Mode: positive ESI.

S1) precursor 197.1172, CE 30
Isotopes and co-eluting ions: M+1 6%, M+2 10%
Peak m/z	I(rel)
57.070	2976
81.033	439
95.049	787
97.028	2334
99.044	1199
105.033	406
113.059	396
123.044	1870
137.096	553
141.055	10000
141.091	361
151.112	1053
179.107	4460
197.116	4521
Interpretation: Ion formula C11H17O3+; adduct and structure open. It comes off at 5.6 min.
Peak assignments: 57.070 = C4H9+ | 81.033 = C5H5O+ | 95.049 = C6H7O+ | 97.028 = C5H5O2+ | 99.044 = C5H7O2+ (C6H10O lost) | 105.033 = C7H5O+ (C4H12O2 lost) | 123.044 = C7H7O2+ (C4H10O lost) | 137.096 = C9H13O+ (C2H4O2 lost) | 141.055 = C7H9O3+ (C4H8 lost) | 151.112 = C10H15O+ (CH2O2 lost) | 179.107 = C11H15O2+ (H2O lost) | 197.116 = precursor

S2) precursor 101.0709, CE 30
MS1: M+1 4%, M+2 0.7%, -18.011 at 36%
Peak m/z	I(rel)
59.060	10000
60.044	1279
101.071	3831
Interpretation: Likely formula C4H8N2O ([M+H]+, ion C4H9N2O+). Likely class: Carboxylic acids and derivatives. It comes off at 5.6 min.
Ranked candidates for C4H8N2O [M+H]+: N-(methyliminomethyl)acetamide, CN=CNC(C)=O, p=0.07 | N-(1-aminoethylidene)acetamide, CC(=O)N=C(C)N, p=0.06 | none of these, p=0.87
Peak assignments: 59.060 = C2H7N2+ (C2H2O lost) | 60.044 = C2H6NO+ (C2H3N lost) | 101.071 = precursor

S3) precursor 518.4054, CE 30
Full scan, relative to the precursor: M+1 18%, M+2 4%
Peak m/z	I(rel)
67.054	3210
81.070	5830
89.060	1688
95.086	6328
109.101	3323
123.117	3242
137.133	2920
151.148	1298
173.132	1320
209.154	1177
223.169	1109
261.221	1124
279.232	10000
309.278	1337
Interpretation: Tentative composition C28H56NO7+. It comes off at 5.8 min.
Peak assignments: 67.054 = C5H7+ | 81.070 = C6H9+ | 95.086 = C7H11+ | 109.101 = C8H13+ | 123.117 = C9H15+ | 137.133 = C10H17+ | 151.148 = C11H19+ | 173.132 = C13H17+ | 209.154 = C13H21O2+ | 223.169 = C14H23O2+ | 261.221 = C18H29O+ | 279.232 = C18H31O2+ | 309.278 = C20H37O2+

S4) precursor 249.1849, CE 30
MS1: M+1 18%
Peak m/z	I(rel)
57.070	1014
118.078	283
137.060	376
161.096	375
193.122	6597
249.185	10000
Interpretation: Ion formula C16H25O2+; adduct and structure open. It comes off at 5.8 min.
Peak assignments: 57.070 = C4H9+ | 137.060 = C8H9O2+ | 161.096 = C11H13O+ (C5H12O lost) | 193.122 = C12H17O2+ (C4H8 lost) | 249.185 = precursor

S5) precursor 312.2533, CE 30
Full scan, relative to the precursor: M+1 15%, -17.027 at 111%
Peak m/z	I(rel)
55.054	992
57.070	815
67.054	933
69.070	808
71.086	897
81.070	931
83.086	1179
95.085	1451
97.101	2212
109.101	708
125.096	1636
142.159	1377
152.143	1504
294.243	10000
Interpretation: Ion formula C18H34NO3+; adduct and structure open. It comes off at 5.8 min.
Peak assignments: 55.054 = C4H7+ | 57.070 = C4H9+ | 67.054 = C5H7+ | 69.070 = C5H9+ | 71.086 = C5H11+ | 81.070 = C6H9+ | 83.086 = C6H11+ | 95.085 = C7H11+ | 97.101 = C7H13+ | 109.101 = C8H13+ | 125.096 = C8H13O+ | 142.159 = C9H20N+ | 152.143 = C10H18N+ | 294.243 = C18H32NO2+ (H2O lost)

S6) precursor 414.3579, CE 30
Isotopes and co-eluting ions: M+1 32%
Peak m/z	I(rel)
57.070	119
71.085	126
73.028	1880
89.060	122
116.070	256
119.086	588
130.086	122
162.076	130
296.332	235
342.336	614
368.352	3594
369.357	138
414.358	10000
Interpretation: Ion formula C24H48NO4+; adduct and structure open. It comes off at 5.8 min.
Peak assignments: 73.028 = C3H5O2+ | 116.070 = C5H10NO2+ | 119.086 = C9H11+ | 296.332 = C20H42N+ | 342.336 = C21H44NO2+ (C3H4O2 lost) | 368.352 = C23H46NO2+ (CH2O2 lost) | 414.358 = precursor

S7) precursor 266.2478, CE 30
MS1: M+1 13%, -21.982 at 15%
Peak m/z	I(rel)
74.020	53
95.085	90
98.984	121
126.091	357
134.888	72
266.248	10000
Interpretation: Ion formula C17H32NO+; adduct and structure open. It comes off at 5.8 min.
Peak assignments: 95.085 = C7H11+ | 126.091 = C7H12NO+ | 266.248 = precursor

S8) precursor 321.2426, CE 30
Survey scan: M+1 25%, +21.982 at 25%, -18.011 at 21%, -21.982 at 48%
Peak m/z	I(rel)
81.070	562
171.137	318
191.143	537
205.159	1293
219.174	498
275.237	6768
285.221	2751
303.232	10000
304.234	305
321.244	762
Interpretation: Likely formula C20H32O3 ([M+H]+, ion C20H33O3+). It comes off at 5.9 min.
Peak assignments: 81.070 = C6H9+ | 191.143 = C13H19O+ | 205.159 = C14H21O+ | 219.174 = C15H23O+ | 275.237 = C19H31O+ (CH2O2 lost) | 285.221 = C20H29O+ (2 H2O lost) | 303.232 = C20H31O2+ (H2O lost) | 321.244 = precursor

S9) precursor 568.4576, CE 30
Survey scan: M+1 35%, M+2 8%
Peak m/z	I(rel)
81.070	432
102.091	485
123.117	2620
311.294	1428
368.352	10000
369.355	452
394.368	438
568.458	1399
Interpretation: Tentative composition C33H62NO6+. It comes off at 5.9 min.
Peak assignments: 81.070 = C6H9+ | 102.091 = C5H12NO+ | 123.117 = C9H15+ | 311.294 = C20H39O2+ | 368.352 = C23H46NO2+ | 394.368 = C25H48NO2+ | 568.458 = precursor

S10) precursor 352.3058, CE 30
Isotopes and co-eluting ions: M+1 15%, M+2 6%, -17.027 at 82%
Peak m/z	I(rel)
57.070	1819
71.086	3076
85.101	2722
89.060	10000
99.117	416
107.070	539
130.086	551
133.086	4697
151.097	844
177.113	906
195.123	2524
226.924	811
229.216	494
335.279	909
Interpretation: Likely formula C18H38O5 ([M+NH4]+, ion C18H42NO5+). Likely class: Organooxygen compounds. It comes off at 5.9 min.
Ranked candidates for C18H38O5 [M+NH4]+: 2-[2-[2-(2-decoxyethoxy)ethoxy]ethoxy]ethanol, CCCCCCCCCCOCCOCCOCCOCCO, p=0.37 | 2-[2-[2-[2-(8-methylnonoxy)ethoxy]ethoxy]ethoxy]ethanol, CC(C)CCCCCCCOCCOCCOCCOCCO, p=0.05 | none of these, p=0.58
Peak assignments: 57.070 = C4H9+ | 71.086 = C5H11+ | 85.101 = C6H13+ | 99.117 = C7H15+ | 107.070 = C4H11O3+ | 151.097 = C6H15O4+ | 195.123 = C8H19O5+ | 335.279 = C18H39O5+ (NH3 lost)

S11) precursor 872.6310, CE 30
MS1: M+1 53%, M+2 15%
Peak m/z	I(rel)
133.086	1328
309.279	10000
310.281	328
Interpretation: Likely formula C44H86O15 ([M+NH4]+, ion C44H90NO15+). It comes off at 6.0 min.
Ranked candidates for C44H86O15 [M+NH4]+: CCCCCCCCC=CCCCCCCCC(=O)OCCOCCOCCOCCOCCOCCOCCOCCOCCOCCOCCOCCOCCO (in silico), p=0.20 | none of these, p=0.80
Peak assignments: 133.086 = C6H13O3+ | 309.279 = C20H37O2+

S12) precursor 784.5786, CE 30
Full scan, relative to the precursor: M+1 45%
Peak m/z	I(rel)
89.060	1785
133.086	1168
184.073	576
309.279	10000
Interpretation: Likely formula C40H78O13 ([M+NH4]+, ion C40H82NO13+). It comes off at 6.0 min.
Ranked candidates for C40H78O13 [M+NH4]+: CCCCCCCCC=CCCCCCCCC(=O)OCCOCCOCCOCCOCCOCCOCCOCCOCCOCCOCCO (in silico), p=0.20 | none of these, p=0.80
Peak assignments: 89.060 = C4H9O2+ | 133.086 = C6H13O3+ | 309.279 = C20H37O2+

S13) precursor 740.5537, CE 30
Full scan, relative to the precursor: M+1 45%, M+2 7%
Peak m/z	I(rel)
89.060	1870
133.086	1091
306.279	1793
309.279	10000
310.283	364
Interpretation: Likely formula C38H74O12 ([M+NH4]+, ion C38H78NO12+). Likely class: Fatty Acyls. It comes off at 6.1 min.
Ranked candidates for C38H74O12 [M+NH4]+: CCCCCCCCC=CCCCCCCCC(=O)OCCOCCOCCOCCOCCOCCOCCOCCOCCOCCO (in silico), p=0.22 | none of these, p=0.78
Peak assignments: 89.060 = C4H9O2+ | 133.086 = C6H13O3+ | 306.279 = C20H36NO+ | 309.279 = C20H37O2+

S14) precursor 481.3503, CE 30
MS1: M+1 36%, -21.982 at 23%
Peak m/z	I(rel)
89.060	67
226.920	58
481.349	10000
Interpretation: Likely formula C26H50O6 ([M+Na]+, ion C26H50NaO6+). Another ion of the same compound would help confirm this. It comes off at 6.1 min.

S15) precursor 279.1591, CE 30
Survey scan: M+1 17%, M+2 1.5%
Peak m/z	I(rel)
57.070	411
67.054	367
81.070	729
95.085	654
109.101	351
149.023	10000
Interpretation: Tentative: Dibutyl phthalate (C16H22O4, [M+H]+), CCCCOC(=O)c1ccccc1C(=O)OCCCC, or a close isomer. (Benzenoids / Benzene and substituted derivatives). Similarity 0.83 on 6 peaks. It comes off at 6.1 min.
Peak assignments: 57.070 = C4H9+ | 67.054 = C5H7+ | 81.070 = C6H9+ | 95.085 = C7H11+ | 109.101 = C8H13+ | 149.023 = C8H5O3+

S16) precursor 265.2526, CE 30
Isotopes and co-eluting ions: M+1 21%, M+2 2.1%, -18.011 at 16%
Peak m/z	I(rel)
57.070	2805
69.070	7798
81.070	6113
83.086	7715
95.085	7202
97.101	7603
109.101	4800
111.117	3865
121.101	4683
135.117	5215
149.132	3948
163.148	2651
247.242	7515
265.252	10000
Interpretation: Ion formula C18H33O+; adduct and structure open. Likely class: Fatty Acyls. It comes off at 6.1 min.
Peak assignments: 57.070 = C4H9+ | 69.070 = C5H9+ | 81.070 = C6H9+ | 83.086 = C6H11+ | 95.085 = C7H11+ | 97.101 = C7H13+ | 109.101 = C8H13+ | 111.117 = C8H15+ | 121.101 = C9H13+ | 135.117 = C10H15+ | 149.132 = C11H17+ | 163.148 = C12H19+ | 247.242 = C18H31+ (H2O lost) | 265.252 = precursor

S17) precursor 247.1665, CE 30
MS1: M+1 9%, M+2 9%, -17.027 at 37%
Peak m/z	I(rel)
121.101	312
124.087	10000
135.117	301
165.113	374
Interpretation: Ion formula C12H19N6+; adduct and structure open. It comes off at 6.2 min.
Peak assignments: 124.087 = C6H10N3+

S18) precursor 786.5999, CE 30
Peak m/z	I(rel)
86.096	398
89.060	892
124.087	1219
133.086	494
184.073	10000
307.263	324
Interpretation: Ion formula C44H85NO8P+; adduct and structure open. Likely class: Glycerophospholipids. It comes off at 6.3 min.
Peak assignments: 184.073 = C5H15NO4P+

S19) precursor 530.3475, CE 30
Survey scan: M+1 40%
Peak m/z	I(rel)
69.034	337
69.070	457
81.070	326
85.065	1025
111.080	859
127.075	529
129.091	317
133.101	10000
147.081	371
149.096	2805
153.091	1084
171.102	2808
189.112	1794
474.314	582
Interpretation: Ion formula C31H48NO6+; adduct and structure open. Likely class: Benzene and substituted derivatives. It comes off at 6.3 min.
Peak assignments: 69.070 = C5H9+ | 85.065 = C5H9O+ | 111.080 = C7H11O+ | 127.075 = C7H11O2+ | 133.101 = C10H13+ | 149.096 = C10H13O+ | 153.091 = C9H13O2+ | 171.102 = C9H15O3+ | 189.112 = C9H17O4+

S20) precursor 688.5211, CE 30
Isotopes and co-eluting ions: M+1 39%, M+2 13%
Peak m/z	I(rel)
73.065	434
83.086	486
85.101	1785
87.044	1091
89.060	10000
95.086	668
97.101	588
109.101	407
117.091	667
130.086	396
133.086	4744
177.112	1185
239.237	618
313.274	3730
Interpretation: Likely formula C34H70O12 ([M+NH4]+, ion C34H74NO12+). Likely class: Organooxygen compounds. It comes off at 6.4 min.
Ranked candidates for C34H70O12 [M+NH4]+: CCCCCCCCCCCCOCCOCCOCCOCCOCCOCCOCCOCCOCCOCCOCCO, p=0.46 | CCCCCCCCCCOCC(C)OCC(C)OCCOCCOCCOCCOCCOCCOCCOCCOCCO (in silico), p=0.06 | none of these, p=0.48
Peak assignments: 73.065 = C4H9O+ | 83.086 = C6H11+ | 85.101 = C6H13+ | 87.044 = C4H7O2+ | 89.060 = C4H9O2+ | 95.086 = C7H11+ | 97.101 = C7H13+ | 109.101 = C8H13+ | 117.091 = C6H13O2+ | 133.086 = C6H13O3+ | 177.112 = C8H17O4+ | 239.237 = C16H31O+ | 313.274 = C19H37O3+

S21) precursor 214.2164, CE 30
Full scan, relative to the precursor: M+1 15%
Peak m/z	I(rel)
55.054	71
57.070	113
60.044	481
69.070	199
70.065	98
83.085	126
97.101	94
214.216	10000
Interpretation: Likely formula C13H27NO ([M+H]+, ion C13H28NO+). It comes off at 6.4 min.
Peak assignments: 55.054 = C4H7+ | 57.070 = C4H9+ | 60.044 = C2H6NO+ | 69.070 = C5H9+ | 70.065 = C4H8N+ | 83.085 = C6H11+ | 97.101 = C7H13+ | 214.216 = precursor

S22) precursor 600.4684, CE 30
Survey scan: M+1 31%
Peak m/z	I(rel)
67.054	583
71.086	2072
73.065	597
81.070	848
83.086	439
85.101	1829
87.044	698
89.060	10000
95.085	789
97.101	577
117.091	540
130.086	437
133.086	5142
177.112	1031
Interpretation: [M+NH4]+ of C30H62O10. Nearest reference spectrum Polidocanol, CCCCCCCCCCCCOCCOCCOCCOCCOCCOCCOCCOCCOCCO; the fit is partial, so an isomer is as likely. Branching and double-bond position are not determined by this spectrum. Compound class: Organooxygen compounds. It comes off at 6.5 min.
Peak assignments: 71.086 = C5H11+ | 73.065 = C4H9O+ | 83.086 = C6H11+ | 85.101 = C6H13+ | 87.044 = C4H7O2+ | 89.060 = C4H9O2+ | 97.101 = C7H13+ | 117.091 = C6H13O2+ | 133.086 = C6H13O3+ | 177.112 = C8H17O4+

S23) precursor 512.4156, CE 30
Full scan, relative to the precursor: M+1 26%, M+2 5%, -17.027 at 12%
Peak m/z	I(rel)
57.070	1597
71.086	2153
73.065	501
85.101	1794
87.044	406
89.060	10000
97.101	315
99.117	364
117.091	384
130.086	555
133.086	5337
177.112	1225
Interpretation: Ion formula C26H58NO8+; adduct and structure open. Likely class: Organooxygen compounds. It comes off at 6.5 min.
Peak assignments: 57.070 = C4H9+ | 71.086 = C5H11+ | 73.065 = C4H9O+ | 85.101 = C6H13+ | 87.044 = C4H7O2+ | 89.060 = C4H9O2+ | 133.086 = C6H13O3+ | 177.112 = C8H17O4+

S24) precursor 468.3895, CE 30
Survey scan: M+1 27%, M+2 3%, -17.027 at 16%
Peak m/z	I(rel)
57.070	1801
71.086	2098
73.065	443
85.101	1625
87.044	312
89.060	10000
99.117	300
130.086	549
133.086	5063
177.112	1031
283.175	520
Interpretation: Likely formula C24H50O7 ([M+NH4]+, ion C24H54NO7+). Likely class: Organooxygen compounds. It comes off at 6.5 min.
Ranked candidates for C24H50O7 [M+NH4]+: Hexaethylene glycol monododecyl ether, CCCCCCCCCCCCOCCOCCOCCOCCOCCOCCO, p=0.56 | none of these, p=0.44
Peak assignments: 57.070 = C4H9+ | 71.086 = C5H11+ | 73.065 = C4H9O+ | 85.101 = C6H13+ | 283.175 = C12H27O7+

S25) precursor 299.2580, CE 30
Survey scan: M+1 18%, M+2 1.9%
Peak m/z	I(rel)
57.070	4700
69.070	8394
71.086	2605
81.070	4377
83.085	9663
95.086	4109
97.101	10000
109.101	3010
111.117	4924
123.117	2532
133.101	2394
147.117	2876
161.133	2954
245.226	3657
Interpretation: Ion formula C18H35O3+; adduct and structure open. It comes off at 6.5 min.
Peak assignments: 57.070 = C4H9+ | 69.070 = C5H9+ | 71.086 = C5H11+ | 81.070 = C6H9+ | 83.085 = C6H11+ | 95.086 = C7H11+ | 97.101 = C7H13+ | 109.101 = C8H13+ | 111.117 = C8H15+ | 123.117 = C9H15+ | 133.101 = C10H13+ | 147.117 = C11H15+ | 161.133 = C12H17+ | 245.226 = C18H29+ (3 H2O lost)

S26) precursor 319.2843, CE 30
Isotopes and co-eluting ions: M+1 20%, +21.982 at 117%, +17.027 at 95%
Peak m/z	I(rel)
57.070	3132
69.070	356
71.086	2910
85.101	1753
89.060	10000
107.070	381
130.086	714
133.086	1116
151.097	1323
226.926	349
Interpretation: Triethylene Glycol Monododecyl Ether, C18H38O4, [M+H]+, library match (level 2). SMILES CCCCCCCCCCCCOCCOCCOCCO Chain isomers are possible. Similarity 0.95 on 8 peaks. It comes off at 6.5 min.
Peak assignments: 57.070 = C4H9+ | 71.086 = C5H11+ | 85.101 = C6H13+ | 107.070 = C4H11O3+ | 151.097 = C6H15O4+

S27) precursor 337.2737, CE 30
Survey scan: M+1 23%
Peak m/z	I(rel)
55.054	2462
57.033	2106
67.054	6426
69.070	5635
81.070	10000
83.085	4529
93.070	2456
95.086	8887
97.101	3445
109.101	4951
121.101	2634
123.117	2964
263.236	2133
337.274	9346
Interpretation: Ion formula C21H37O3+; adduct and structure open. It comes off at 6.6 min.
Peak assignments: 55.054 = C4H7+ | 57.033 = C3H5O+ | 67.054 = C5H7+ | 69.070 = C5H9+ | 81.070 = C6H9+ | 83.085 = C6H11+ | 93.070 = C7H9+ | 95.086 = C7H11+ | 97.101 = C7H13+ | 109.101 = C8H13+ | 121.101 = C9H13+ | 123.117 = C9H15+ | 263.236 = C18H31O+ (C3H6O2 lost) | 337.274 = precursor

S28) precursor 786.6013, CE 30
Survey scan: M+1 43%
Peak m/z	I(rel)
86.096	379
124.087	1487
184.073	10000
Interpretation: Lipid: PC 36:2 (C44H84NO8P, [M+H]+). It comes off at 6.6 min.
Peak assignments: 184.073 = C5H15NO4P+

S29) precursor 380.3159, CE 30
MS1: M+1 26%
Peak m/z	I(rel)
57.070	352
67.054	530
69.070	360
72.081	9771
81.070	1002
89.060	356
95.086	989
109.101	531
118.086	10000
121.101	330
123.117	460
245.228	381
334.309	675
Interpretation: Likely formula C23H41NO3 ([M+H]+, ion C23H42NO3+). Likely class: Carboxylic acids and derivatives. It comes off at 6.6 min.
Peak assignments: 67.054 = C5H7+ | 72.081 = C4H10N+ | 81.070 = C6H9+ | 95.086 = C7H11+ | 109.101 = C8H13+ | 118.086 = C5H12NO2+ | 123.117 = C9H15+

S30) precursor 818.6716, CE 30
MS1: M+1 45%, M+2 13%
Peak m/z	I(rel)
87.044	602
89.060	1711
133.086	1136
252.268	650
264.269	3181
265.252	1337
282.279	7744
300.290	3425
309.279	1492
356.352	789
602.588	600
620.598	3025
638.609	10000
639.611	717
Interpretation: Likely formula C46H91NO10 ([M+H]+, ion C46H92NO10+). Likely class: Sphingolipids. It comes off at 6.6 min.
Peak assignments: 87.044 = C4H7O2+ | 252.268 = C17H34N+ | 264.269 = C18H34N+ | 265.252 = C18H33O+ | 282.279 = C18H36NO+ | 300.290 = C18H38NO2+ | 309.279 = C20H37O2+ | 356.352 = C22H46NO2+ | 620.598 = C40H78NO3+ | 638.609 = C40H80NO4+

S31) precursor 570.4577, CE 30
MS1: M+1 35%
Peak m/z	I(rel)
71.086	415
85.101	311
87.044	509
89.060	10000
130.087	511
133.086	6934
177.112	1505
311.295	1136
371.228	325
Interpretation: Likely formula C29H60O9 ([M+NH4]+, ion C29H64NO9+). Likely class: Organooxygen compounds. It comes off at 6.7 min.
Ranked candidates for C29H60O9 [M+NH4]+: CCCCCCCCCCCC(C)OCCOCCOCCOCCOCCOCCOCCOCCO, p=0.26 | CCCCCCCCCCCCCOCCOCCOCCOCCOCCOCCOCCOCCO, p=0.14 | CCCCCCCCCCC(CC)OCCOCCOCCOCCOCCOCCOCCOCCO (in silico), p=0.04 | CCCCCCC(CCCCCC)OCCOCCOCCOCCOCCOCCOCCOCCO (in silico), p=0.03 | none of these, p=0.53
Peak assignments: 71.086 = C5H11+ | 87.044 = C4H7O2+ | 89.060 = C4H9O2+ | 133.086 = C6H13O3+ | 177.112 = C8H17O4+ | 311.295 = C20H39O2+

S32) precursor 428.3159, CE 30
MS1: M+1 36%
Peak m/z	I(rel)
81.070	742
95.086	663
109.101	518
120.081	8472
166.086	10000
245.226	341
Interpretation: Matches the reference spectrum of FA 18:2 amide of phenylalanine: C27H41NO3, ion [M+H]+. Double-bond position and branching are not determined. Class: N-acyl amide. It comes off at 6.8 min.
Peak assignments: 81.070 = C6H9+ | 95.086 = C7H11+ | 109.101 = C8H13+ | 120.081 = C8H10N+ | 166.086 = C9H12NO2+ | 245.226 = C18H29+

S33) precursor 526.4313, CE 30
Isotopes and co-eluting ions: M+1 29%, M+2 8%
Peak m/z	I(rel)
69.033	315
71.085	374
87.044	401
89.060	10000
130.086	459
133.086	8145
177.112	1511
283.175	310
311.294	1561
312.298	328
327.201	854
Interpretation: Likely formula C27H56O8 ([M+NH4]+, ion C27H60NO8+). Likely class: Organooxygen compounds. It comes off at 6.8 min.
Ranked candidates for C27H56O8 [M+NH4]+: CCCCCCCCCCCCCOCCOCCOCCOCCOCCOCCOCCO, p=0.19 | CCCCCCCCCCCC(C)OCCOCCOCCOCCOCCOCCOCCO (in silico), p=0.10 | none of these, p=0.71
Peak assignments: 87.044 = C4H7O2+ | 327.201 = C14H31O8+

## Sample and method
Source: Lacticaseibacillus casei
Instrument: Thermo Orbitrap Exploris 120
Medium: MRS
Treatment: hydrogen peroxide oxidative stress
Method: positive ion mode, reversed phase
Material: bacterial cells
Time: 2 hours
Genotype: wild type
Dose: 1.5 mM
Data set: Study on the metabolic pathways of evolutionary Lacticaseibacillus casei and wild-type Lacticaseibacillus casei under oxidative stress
